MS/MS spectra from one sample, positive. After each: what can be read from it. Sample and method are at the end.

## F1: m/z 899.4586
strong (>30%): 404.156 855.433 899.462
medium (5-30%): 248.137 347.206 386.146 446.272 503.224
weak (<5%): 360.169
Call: Not annotated. Retention 182 s.

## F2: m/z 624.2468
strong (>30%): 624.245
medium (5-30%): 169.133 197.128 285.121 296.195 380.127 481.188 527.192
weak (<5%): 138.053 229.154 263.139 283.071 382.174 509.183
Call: Fragments: 481.188 C23H30N4NaO4S+, 197.128 C10H17N2O2+. Likely formula C29H39N5O7S ([M+Na]+, ion C29H39N5NaO7S+). Confidence 0.94. Retention 182 s.
Chance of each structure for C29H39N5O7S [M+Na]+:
CSCCC(NC(=O)C1CCC(=O)N1)C(=O)N1CCCC1C(=O)NC(Cc1ccccc1)C(=O)N1CCCC1C(=O)O (in silico) 0.18
other 0.82

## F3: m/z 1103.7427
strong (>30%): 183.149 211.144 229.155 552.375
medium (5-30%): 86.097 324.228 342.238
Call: Peaks explained: 229.155 C11H21N2O3+, 211.144 C11H19N2O2+, 183.149 C10H19N2O+, 86.097 C5H12N+. Ion formula C56H99N10O12+; adduct and structure open. Confidence 0.95. Retention 186 s.

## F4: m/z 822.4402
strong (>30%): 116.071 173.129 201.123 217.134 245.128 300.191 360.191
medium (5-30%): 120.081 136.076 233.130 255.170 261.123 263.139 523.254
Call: Fragments: 245.128 C14H17N2O2+, 217.134 C13H17N2O+, 201.123 C9H17N2O3+. Likely formula C42H59N7O10 ([M+H]+, ion C42H60N7O10+). Confidence 0.97. Retention 188 s.
Chance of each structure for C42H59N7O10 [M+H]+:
CC(C)CC(NC(=O)C(N)CO)C(=O)NC(C(=O)NC(Cc1ccc(O)cc1)C(=O)N1CCCC1C(=O)NC(Cc1ccccc1)C(=O)N1CCCC1C(=O)O)C(C)C (in silico) 0.08
CCC(C)C(NC(=O)C(N)CO)C(=O)NC(C(=O)NC(Cc1ccc(O)cc1)C(=O)N1CCCC1C(=O)NC(Cc1ccccc1)C(=O)N1CCCC1C(=O)O)C(C)C (in silico) 0.03
other 0.89

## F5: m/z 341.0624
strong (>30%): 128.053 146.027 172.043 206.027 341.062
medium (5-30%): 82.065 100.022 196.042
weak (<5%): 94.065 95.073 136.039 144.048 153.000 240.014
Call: Fragments: 206.027 C10H8NO2S+, 172.043 C7H10NO2S+, 128.053 C6H10NS+. Likely formula C14H16N2O4S2 ([M+H]+, ion C14H17N2O4S2+). Class: Carboxylic acids and derivatives. Confidence 0.99. Retention 189 s.

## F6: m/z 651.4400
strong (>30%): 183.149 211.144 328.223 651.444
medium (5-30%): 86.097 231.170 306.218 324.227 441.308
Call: Fragments: 328.223 C16H30N3O4+, 211.144 C11H19N2O2+, 183.149 C10H19N2O+. Likely formula C33H58N6O7 ([M+H]+, ion C33H59N6O7+). Confidence 0.99. Retention 194 s.

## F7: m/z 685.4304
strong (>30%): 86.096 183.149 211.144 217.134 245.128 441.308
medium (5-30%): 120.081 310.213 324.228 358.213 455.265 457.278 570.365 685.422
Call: Likely formula C36H56N6O7 ([M+H]+, ion C36H57N6O7+). Class: Polypeptides. Confidence 0.97. Retention 197 s.
Chance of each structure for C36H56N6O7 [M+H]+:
CCC(C)C(NC(=O)C(NC(=O)C1CCCN1C(=O)C(Cc1ccccc1)NC(=O)C1CCCN1)C(C)CC)C(=O)NC(C(=O)O)C(C)C 0.30
other 0.70

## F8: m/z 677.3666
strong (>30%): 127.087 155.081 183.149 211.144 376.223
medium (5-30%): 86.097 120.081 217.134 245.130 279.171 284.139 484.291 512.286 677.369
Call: Main product ions: 376.223 C20H30N3O4+, 183.149 C10H19N2O+. Likely formula C36H48N6O7 ([M+H]+, ion C36H49N6O7+). Confidence 0.99. Retention 200 s.

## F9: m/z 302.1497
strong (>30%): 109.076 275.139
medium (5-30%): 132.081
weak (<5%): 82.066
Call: Main product ions: 275.139 C15H19N2O3+, 132.081 C9H10N+, 109.076 C6H9N2+, 82.066 C5H8N+. Likely formula C16H19N3O3 ([M+H]+, ion C16H20N3O3+). Confidence 0.96. Retention 201 s.
Chance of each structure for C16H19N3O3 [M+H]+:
N#CCN1CCCC1C(=O)NC(Cc1ccccc1)C(=O)O (in silico) 0.20
other 0.80

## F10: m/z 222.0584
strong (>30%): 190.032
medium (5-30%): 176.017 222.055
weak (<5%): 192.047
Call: Main product ions: 192.047 C10H10NOS+, 190.032 C10H8NOS+, 176.017 C9H6NOS+. Ion formula C11H12NO2S+; adduct and structure open. Confidence 1.00. Retention 212 s.

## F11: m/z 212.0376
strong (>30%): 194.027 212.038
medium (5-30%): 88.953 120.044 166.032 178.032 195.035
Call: Main product ions: 194.027 C9H8NO2S+, 166.032 C8H8NOS+, 120.044 C7H6NO+. Likely formula C9H9NO3S ([M+H]+, ion C9H10NO3S+). Confidence 0.92. Retention 212 s.

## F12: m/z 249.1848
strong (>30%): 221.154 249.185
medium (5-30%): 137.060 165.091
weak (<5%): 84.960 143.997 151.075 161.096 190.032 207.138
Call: Peaks explained: 221.154 C14H21O2+, 165.091 C10H13O2+, 151.075 C9H11O2+, 137.060 C8H9O2+. Ion formula C16H25O2+; adduct and structure open. Confidence 1.00. Retention 216 s.

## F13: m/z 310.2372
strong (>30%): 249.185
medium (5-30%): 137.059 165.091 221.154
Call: Main product ions: 249.185 C16H25O2+, 165.091 C10H13O2+. Best ion formula, uncertain: C18H32NO3+. Confidence 0.67. Retention 217 s.

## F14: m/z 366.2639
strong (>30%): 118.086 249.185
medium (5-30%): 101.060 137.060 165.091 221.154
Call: Fragments: 249.185 C16H25O2+, 165.091 C10H13O2+, 118.086 C5H12NO2+, 101.060 C5H9O2+. Ion formula C21H36NO4+; adduct and structure open. Confidence 1.00. Retention 231 s.

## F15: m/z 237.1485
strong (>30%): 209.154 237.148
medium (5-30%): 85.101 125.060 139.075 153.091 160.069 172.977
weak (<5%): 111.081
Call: Fragments: 209.154 C13H21O2+, 153.091 C9H13O2+, 139.075 C8H11O2+, 125.060 C7H9O2+. Ion formula C14H21O3+; adduct and structure open. Confidence 1.00. Retention 234 s.

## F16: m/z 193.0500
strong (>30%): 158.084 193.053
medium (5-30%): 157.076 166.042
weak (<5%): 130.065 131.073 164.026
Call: Peaks explained: 166.042 C9H9ClN+, 157.076 C10H9N2+. Likely formula C10H9ClN2 ([M+H]+, ion C10H10ClN2+). Confidence 0.90. Retention 255 s.

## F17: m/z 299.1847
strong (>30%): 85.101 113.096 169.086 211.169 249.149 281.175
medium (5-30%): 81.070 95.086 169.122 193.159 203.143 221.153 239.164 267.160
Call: Peaks explained: 281.175 C16H25O4+, 211.169 C13H23O2+. Ion formula C16H27O5+; adduct and structure open. Confidence 0.95. Retention 286 s.

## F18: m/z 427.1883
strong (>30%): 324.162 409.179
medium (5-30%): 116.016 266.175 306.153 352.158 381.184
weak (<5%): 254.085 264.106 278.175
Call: Assigned ions: 409.179 C20H29N2O5S+, 324.162 C17H26NO3S+, 306.153 C17H24NO2S+, 266.175 C15H24NO3+. Likely formula C20H30N2O6S ([M+H]+, ion C20H31N2O6S+). Confidence 0.97. Retention 292 s.

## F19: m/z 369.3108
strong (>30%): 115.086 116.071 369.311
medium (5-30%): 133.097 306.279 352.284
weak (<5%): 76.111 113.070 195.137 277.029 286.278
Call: Main product ions: 133.097 C5H13N2O2+, 116.071 C5H10NO2+, 115.086 C5H11N2O+. Likely formula C21H40N2O3 ([M+H]+, ion C21H41N2O3+). Confidence 0.99. Retention 292 s.

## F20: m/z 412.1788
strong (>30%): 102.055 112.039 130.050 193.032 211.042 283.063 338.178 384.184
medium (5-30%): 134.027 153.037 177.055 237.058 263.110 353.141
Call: Fragments: 384.184 C19H30NO5S+, 283.063 C13H15O5S+, 130.050 C5H8NO3+, 112.039 C5H6NO2+. Ion formula C20H30NO6S+; adduct and structure open. Confidence 0.99. Retention 295 s.

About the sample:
Organisms in the study include: Pseudomonas, Bacillus
Acquired on: Q Exactive
Study design: Time course of interaction between Pseudomonas and Bacillus in LB medium, sampled at 24, 48, 72 and 96 hours. Cultures include Bacillus strain 3610, Pseudomonas strain 1606, a T6SS-related strain and a triple mutant, plus LB medium controls.
Time: 96 hours
Strain: 1606
Medium: LB
Dataset: Pseud Bac timecourse
Repository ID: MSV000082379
